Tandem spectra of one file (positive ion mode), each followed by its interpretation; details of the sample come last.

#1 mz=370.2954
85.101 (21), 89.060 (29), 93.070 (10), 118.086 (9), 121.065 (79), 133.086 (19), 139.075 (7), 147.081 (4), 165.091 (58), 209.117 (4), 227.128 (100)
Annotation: Ion formula C21H40NO4+; adduct and structure open. Confidence 1.00. Elutes at 648 s.
Peaks:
  227.128 C12H19O4+ (loss of C9H21N)
  165.091 C10H13O2+
  147.081 C10H11O+
  139.075 C8H11O2+
  121.065 C8H9O+
  93.070 C7H9+
  85.101 C6H13+

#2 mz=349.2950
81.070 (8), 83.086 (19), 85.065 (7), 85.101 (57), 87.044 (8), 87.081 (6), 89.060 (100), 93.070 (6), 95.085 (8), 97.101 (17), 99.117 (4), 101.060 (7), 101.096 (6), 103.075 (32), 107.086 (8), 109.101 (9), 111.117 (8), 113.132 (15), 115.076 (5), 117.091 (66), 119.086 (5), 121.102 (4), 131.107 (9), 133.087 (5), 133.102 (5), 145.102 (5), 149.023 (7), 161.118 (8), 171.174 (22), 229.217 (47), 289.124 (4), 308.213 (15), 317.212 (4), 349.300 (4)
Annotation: Ion C19H41O5+, likely [M+H]+ of C19H40O5; structure open. Confidence 0.98. Elutes at 641 s.
Peaks:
  229.217 C14H29O2+ (loss of C5H12O3)
  171.174 C11H23O+ (loss of C8H18O4)
  161.118 C8H17O3+ (loss of C11H24O2)
  145.102 C11H13+
  133.102 C10H13+
  131.107 C7H15O2+
  121.102 C9H13+
  119.086 C9H11+
  117.091 C6H13O2+
  115.076 C6H11O2+
  113.132 C8H17+
  111.117 C8H15+
  109.101 C8H13+
  107.086 C8H11+
  103.075 C5H11O2+
  101.096 C6H13O+
  101.060 C5H9O2+
  99.117 C7H15+
  97.101 C7H13+
  95.085 C7H11+
  93.070 C7H9+
  87.081 C5H11O+
  87.044 C4H7O2+
  85.101 C6H13+
  85.065 C5H9O+
  83.086 C6H11+
  81.070 C6H9+

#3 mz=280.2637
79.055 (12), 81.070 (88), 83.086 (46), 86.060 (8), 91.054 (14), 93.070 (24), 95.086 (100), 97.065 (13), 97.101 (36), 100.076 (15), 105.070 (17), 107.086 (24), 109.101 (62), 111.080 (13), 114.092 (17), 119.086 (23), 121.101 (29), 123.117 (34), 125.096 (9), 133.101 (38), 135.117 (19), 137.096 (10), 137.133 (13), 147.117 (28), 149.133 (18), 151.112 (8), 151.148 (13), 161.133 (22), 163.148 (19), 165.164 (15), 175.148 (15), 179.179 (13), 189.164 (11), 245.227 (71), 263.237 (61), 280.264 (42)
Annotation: Ion formula C18H34NO+; adduct and structure open. Confidence 0.99. Elutes at 634 s.
Peaks:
  280.264 C18H34NO+ precursor
  263.237 C18H31O+ (loss of NH3)
  245.227 C18H29+ (loss of H2O + NH3)
  179.179 C13H23+ (loss of C5H11NO)
  165.164 C12H21+ (loss of C6H13NO)
  163.148 C12H19+ (loss of C6H15NO)
  151.148 C11H19+ (loss of C7H15NO)
  151.112 C10H15O+ (loss of C8H19N)
  149.133 C11H17+ (loss of C7H17NO)
  147.117 C11H15+ (loss of C7H19NO)
  137.133 C10H17+ (loss of C8H17NO)
  137.096 C9H13O+ (loss of C9H21N)
  135.117 C10H15+ (loss of C8H19NO)
  133.101 C10H13+ (loss of C8H21NO)
  125.096 C8H13O+ (loss of C10H21N)
  123.117 C9H15+ (loss of C9H19NO)
  121.101 C9H13+ (loss of C9H21NO)
  119.086 C9H11+ (loss of C9H23NO)
  114.092 C6H12NO+ (loss of C12H22)
  111.080 C7H11O+ (loss of C11H23N)
  109.101 C8H13+ (loss of C10H21NO)
  107.086 C8H11+ (loss of C10H23NO)
  105.070 C8H9+ (loss of C10H25NO)
  100.076 C5H10NO+ (loss of C13H24)
  97.101 C7H13+ (loss of C11H21NO)
  97.065 C6H9O+ (loss of C12H25N)
  95.086 C7H11+ (loss of C11H23NO)
  93.070 C7H9+ (loss of C11H25NO)
  91.054 C7H7+ (loss of C11H27NO)
  86.060 C4H8NO+ (loss of C14H26)
  83.086 C6H11+ (loss of C12H23NO)
  81.070 C6H9+ (loss of C12H25NO)
  79.055 C6H7+

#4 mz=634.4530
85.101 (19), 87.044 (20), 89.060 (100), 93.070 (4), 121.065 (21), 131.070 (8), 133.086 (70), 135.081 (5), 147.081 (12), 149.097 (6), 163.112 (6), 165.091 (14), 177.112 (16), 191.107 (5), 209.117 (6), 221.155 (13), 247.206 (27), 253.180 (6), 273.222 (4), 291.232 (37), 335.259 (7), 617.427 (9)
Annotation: Putatively Nonoxynol-9 (C33H60O10, [M+NH4]+): CCCCCCCCCc1ccc(OCCOCCOCCOCCOCCOCCOCCOCCOCCO)cc1. Elutes at 644 s.
Peaks:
  617.427 C33H61O10+ (loss of NH3)
  335.259 C21H35O3+
  291.232 C19H31O2+
  273.222 C19H29O+
  247.206 C17H27O+
  209.117 C12H17O3+
  191.107 C12H15O2+
  177.112 C8H17O4+
  165.091 C10H13O2+
  163.112 C11H15O+
  149.097 C10H13O+
  147.081 C10H11O+
  135.081 C9H11O+
  133.086 C6H13O3+
  131.070 C6H11O3+
  121.065 C8H9O+
  93.070 C7H9+
  89.060 C4H9O2+
  87.044 C4H7O2+
  85.101 C6H13+

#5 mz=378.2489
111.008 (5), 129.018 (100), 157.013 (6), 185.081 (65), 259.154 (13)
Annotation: Level 2: Tributyl citrate | C18H32O7 | [M+NH4]+ | CCCCOC(=O)CC(O)(CC(=O)OCCCC)C(=O)OCCCC. Elutes at 638 s.
Peaks:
  259.154 C13H23O5+ (loss of C5H13NO2)
  185.081 C9H13O4+ (loss of C9H23NO3)
  157.013 C6H5O5+
  129.018 C5H5O4+
  111.008 C5H3O3+

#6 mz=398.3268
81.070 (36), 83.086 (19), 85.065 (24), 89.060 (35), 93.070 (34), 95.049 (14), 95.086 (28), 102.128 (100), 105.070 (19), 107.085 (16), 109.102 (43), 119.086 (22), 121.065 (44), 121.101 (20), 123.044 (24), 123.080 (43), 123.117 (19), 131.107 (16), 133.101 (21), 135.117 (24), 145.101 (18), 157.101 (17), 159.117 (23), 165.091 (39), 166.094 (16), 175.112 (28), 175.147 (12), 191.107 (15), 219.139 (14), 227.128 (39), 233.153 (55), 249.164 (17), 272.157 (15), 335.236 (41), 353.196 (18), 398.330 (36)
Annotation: Ion formula C23H44NO4+; adduct and structure open. Confidence 0.96. Elutes at 649 s.
Peaks:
  398.330 C23H44NO4+ precursor
  227.128 C12H19O4+ (loss of C11H25N)
  191.107 C12H15O2+
  175.147 C13H19+
  175.112 C12H15O+
  165.091 C10H13O2+
  159.117 C12H15+
  157.101 C12H13+
  145.101 C11H13+
  135.117 C10H15+
  133.101 C10H13+
  131.107 C7H15O2+
  123.117 C9H15+
  123.080 C8H11O+
  123.044 C7H7O2+
  121.101 C9H13+
  121.065 C8H9O+
  119.086 C9H11+
  109.102 C8H13+
  107.085 C8H11+
  105.070 C8H9+
  95.086 C7H11+
  95.049 C6H7O+
  93.070 C7H9+
  85.065 C5H9O+
  83.086 C6H11+
  81.070 C6H9+

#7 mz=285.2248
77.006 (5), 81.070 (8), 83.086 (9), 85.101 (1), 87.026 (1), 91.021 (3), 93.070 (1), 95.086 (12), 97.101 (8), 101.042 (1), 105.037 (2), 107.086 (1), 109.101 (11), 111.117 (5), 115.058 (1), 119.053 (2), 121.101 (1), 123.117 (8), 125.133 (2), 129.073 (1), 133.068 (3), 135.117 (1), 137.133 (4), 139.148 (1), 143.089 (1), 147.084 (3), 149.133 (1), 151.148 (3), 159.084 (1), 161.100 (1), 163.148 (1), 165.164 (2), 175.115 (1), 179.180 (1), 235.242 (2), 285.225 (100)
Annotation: Ion C17H33OS+, likely [M+H]+ of C17H32OS; structure open. Confidence 0.91. Elutes at 645 s.
Peaks:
  285.225 C17H33OS+ precursor
  235.242 C17H31+ (loss of H2OS)
  179.180 C13H23+ (loss of C4H10OS)
  175.115 C9H19OS+ (loss of C8H14)
  165.164 C12H21+ (loss of C5H12OS)
  163.148 C12H19+ (loss of C5H14OS)
  161.100 C8H17OS+ (loss of C9H16)
  159.084 C8H15OS+ (loss of C9H18)
  151.148 C11H19+ (loss of C6H14OS)
  149.133 C11H17+ (loss of C6H16OS)
  147.084 C7H15OS+ (loss of C10H18)
  143.089 C8H15S+ (loss of C9H18O)
  139.148 C10H19+ (loss of C7H14OS)
  137.133 C10H17+ (loss of C7H16OS)
  135.117 C10H15+ (loss of C7H18OS)
  133.068 C6H13OS+ (loss of C11H20)
  129.073 C7H13S+ (loss of C10H20O)
  125.133 C9H17+ (loss of C8H16OS)
  123.117 C9H15+ (loss of C8H18OS)
  121.101 C9H13+ (loss of C8H20OS)
  119.053 C5H11OS+ (loss of C12H22)
  115.058 C6H11S+ (loss of C11H22O)
  111.117 C8H15+ (loss of C9H18OS)
  109.101 C8H13+ (loss of C9H20OS)
  107.086 C8H11+ (loss of C9H22OS)
  105.037 C4H9OS+ (loss of C13H24)
  101.042 C5H9S+ (loss of C12H24O)
  97.101 C7H13+ (loss of C10H20OS)
  95.086 C7H11+ (loss of C10H22OS)
  93.070 C7H9+ (loss of C10H24OS)
  91.021 C3H7OS+ (loss of C14H26)
  87.026 C4H7S+ (loss of C13H26O)
  85.101 C6H13+
  83.086 C6H11+
  81.070 C6H9+
  77.006 C2H5OS+

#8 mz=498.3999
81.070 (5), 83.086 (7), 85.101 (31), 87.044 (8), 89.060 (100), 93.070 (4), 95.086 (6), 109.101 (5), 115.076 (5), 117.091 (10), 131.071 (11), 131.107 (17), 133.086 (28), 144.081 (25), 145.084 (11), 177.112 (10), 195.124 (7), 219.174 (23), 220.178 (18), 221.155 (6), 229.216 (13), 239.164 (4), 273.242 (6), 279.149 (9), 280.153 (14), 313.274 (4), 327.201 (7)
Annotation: Ion formula C25H56NO8+; adduct and structure open. Confidence 1.00. Elutes at 637 s.
Peaks:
  327.201 C14H31O8+ (loss of C11H25N)
  273.242 C16H33O3+
  239.164 C14H23O3+
  229.216 C14H29O2+
  219.174 C15H23O+
  195.124 C8H19O5+
  177.112 C8H17O4+
  133.086 C6H13O3+
  131.107 C7H15O2+
  131.071 C6H11O3+
  117.091 C6H13O2+
  115.076 C6H11O2+
  109.101 C8H13+
  95.086 C7H11+
  93.070 C7H9+
  89.060 C4H9O2+
  87.044 C4H7O2+
  85.101 C6H13+
  83.086 C6H11+
  81.070 C6H9+

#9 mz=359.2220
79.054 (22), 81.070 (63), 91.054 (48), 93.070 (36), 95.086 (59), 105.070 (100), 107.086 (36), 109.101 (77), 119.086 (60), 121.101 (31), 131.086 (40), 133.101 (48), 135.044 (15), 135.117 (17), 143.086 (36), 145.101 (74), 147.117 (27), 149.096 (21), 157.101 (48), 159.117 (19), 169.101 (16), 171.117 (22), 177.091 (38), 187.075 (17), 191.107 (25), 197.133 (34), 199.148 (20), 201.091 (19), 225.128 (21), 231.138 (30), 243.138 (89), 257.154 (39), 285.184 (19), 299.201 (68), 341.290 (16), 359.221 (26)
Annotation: Ion formula C22H31O4+; adduct and structure open. Confidence 1.00. Elutes at 636 s.
Peaks:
  359.221 C22H31O4+ precursor
  299.201 C20H27O2+ (loss of C2H4O2)
  285.184 C19H25O2+ (loss of C3H6O2)
  257.154 C17H21O2+ (loss of C5H10O2)
  243.138 C16H19O2+ (loss of C6H12O2)
  231.138 C15H19O2+ (loss of C7H12O2)
  225.128 C16H17O+ (loss of C6H14O3)
  201.091 C13H13O2+ (loss of C9H18O2)
  199.148 C15H19+ (loss of C7H12O4)
  197.133 C15H17+ (loss of C7H14O4)
  191.107 C12H15O2+ (loss of C10H16O2)
  187.075 C12H11O2+ (loss of C10H20O2)
  177.091 C11H13O2+ (loss of C11H18O2)
  171.117 C13H15+ (loss of C9H16O4)
  169.101 C13H13+ (loss of C9H18O4)
  159.117 C12H15+
  157.101 C12H13+
  149.096 C10H13O+
  147.117 C11H15+
  145.101 C11H13+
  143.086 C11H11+
  135.117 C10H15+
  135.044 C8H7O2+
  133.101 C10H13+
  131.086 C10H11+
  121.101 C9H13+
  119.086 C9H11+
  109.101 C8H13+
  107.086 C8H11+
  105.070 C8H9+
  95.086 C7H11+
  93.070 C7H9+
  91.054 C7H7+
  81.070 C6H9+
  79.054 C6H7+

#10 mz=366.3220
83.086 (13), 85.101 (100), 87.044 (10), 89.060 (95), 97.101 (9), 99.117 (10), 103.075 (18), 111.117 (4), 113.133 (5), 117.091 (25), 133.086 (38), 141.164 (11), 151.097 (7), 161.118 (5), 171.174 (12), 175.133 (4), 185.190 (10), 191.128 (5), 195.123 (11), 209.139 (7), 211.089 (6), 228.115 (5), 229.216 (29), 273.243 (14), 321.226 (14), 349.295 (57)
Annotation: Ion C19H44NO5+, likely [M+NH4]+ of C19H40O5; structure open. Confidence 0.96. Elutes at 639 s.
Peaks:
  349.295 C19H41O5+ (loss of NH3)
  273.243 C16H33O3+ (loss of C3H11NO2)
  209.139 C9H21O5+ (loss of C10H23N)
  195.123 C8H19O5+ (loss of C11H25N)
  191.128 C9H19O4+ (loss of C10H25NO)
  185.190 C12H25O+ (loss of C7H19NO4)
  175.133 C9H19O3+ (loss of C10H25NO2)
  171.174 C11H23O+ (loss of C8H21NO4)
  161.118 C8H17O3+
  151.097 C6H15O4+
  141.164 C10H21+
  117.091 C6H13O2+
  113.133 C8H17+
  111.117 C8H15+
  103.075 C5H11O2+
  99.117 C7H15+
  97.101 C7H13+
  87.044 C4H7O2+
  85.101 C6H13+
  83.086 C6H11+

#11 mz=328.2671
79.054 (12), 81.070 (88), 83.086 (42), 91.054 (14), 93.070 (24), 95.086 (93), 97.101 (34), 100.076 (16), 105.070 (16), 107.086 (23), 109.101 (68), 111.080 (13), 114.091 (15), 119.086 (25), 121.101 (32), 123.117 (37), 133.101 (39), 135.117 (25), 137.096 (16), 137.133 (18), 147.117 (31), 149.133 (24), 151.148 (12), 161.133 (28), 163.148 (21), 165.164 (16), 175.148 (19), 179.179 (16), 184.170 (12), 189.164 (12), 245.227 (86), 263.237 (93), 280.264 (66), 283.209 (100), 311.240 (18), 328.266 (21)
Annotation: Formula only (level 4): C19H37NOS, [M+H]+. Elutes at 633 s.
Peaks:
  328.266 C19H38NOS+ precursor
  311.240 C19H35OS+ (loss of NH3)
  283.209 C17H31OS+ (loss of C2H7N)
  280.264 C18H34NO+ (loss of CH4S)
  263.237 C18H31O+ (loss of CH7NS)
  245.227 C18H29+ (loss of CH9NOS)
  184.170 C11H22NO+ (loss of C8H16S)
  179.179 C13H23+ (loss of C6H15NOS)
  175.148 C13H19+ (loss of C6H19NOS)
  165.164 C12H21+ (loss of C7H17NOS)
  163.148 C12H19+ (loss of C7H19NOS)
  161.133 C12H17+ (loss of C7H21NOS)
  151.148 C11H19+ (loss of C8H19NOS)
  149.133 C11H17+ (loss of C8H21NOS)
  147.117 C11H15+ (loss of C8H23NOS)
  137.133 C10H17+ (loss of C9H21NOS)
  137.096 C9H13O+ (loss of C10H25NS)
  135.117 C10H15+ (loss of C9H23NOS)
  133.101 C10H13+ (loss of C9H25NOS)
  123.117 C9H15+
  121.101 C9H13+
  119.086 C9H11+
  114.091 C6H12NO+
  111.080 C7H11O+
  109.101 C8H13+
  107.086 C8H11+
  105.070 C8H9+
  100.076 C5H10NO+
  97.101 C7H13+
  95.086 C7H11+
  93.070 C7H9+
  91.054 C7H7+
  83.086 C6H11+
  81.070 C6H9+
  79.054 C6H7+

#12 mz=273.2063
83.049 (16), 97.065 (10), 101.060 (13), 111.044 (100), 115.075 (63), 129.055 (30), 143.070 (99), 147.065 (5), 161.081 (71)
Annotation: Ion C15H29O4+, likely [M+H]+ of C15H28O4; structure open. Confidence 0.99. Elutes at 647 s.
Peaks:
  161.081 C7H13O4+ (loss of C8H16)
  147.065 C6H11O4+ (loss of C9H18)
  143.070 C7H11O3+ (loss of C8H18O)
  129.055 C6H9O3+ (loss of C9H20O)
  115.075 C6H11O2+ (loss of C9H18O2)
  111.044 C6H7O2+ (loss of C9H22O2)
  101.060 C5H9O2+ (loss of C10H20O2)
  97.065 C6H9O+ (loss of C9H20O3)
  83.049 C5H7O+ (loss of C10H22O3)

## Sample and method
Source given for the study: environmental samples
Mass spectrometer: Q Exactive
Study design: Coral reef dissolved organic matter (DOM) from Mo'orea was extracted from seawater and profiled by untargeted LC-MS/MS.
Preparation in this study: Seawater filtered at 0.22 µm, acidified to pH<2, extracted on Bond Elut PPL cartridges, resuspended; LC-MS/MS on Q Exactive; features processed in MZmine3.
Method: Q Exactive LC-MS/MS, PPL extract
Material: seawater DOM (PPL extract)
Setting: coral reef, Mo'orea
Title: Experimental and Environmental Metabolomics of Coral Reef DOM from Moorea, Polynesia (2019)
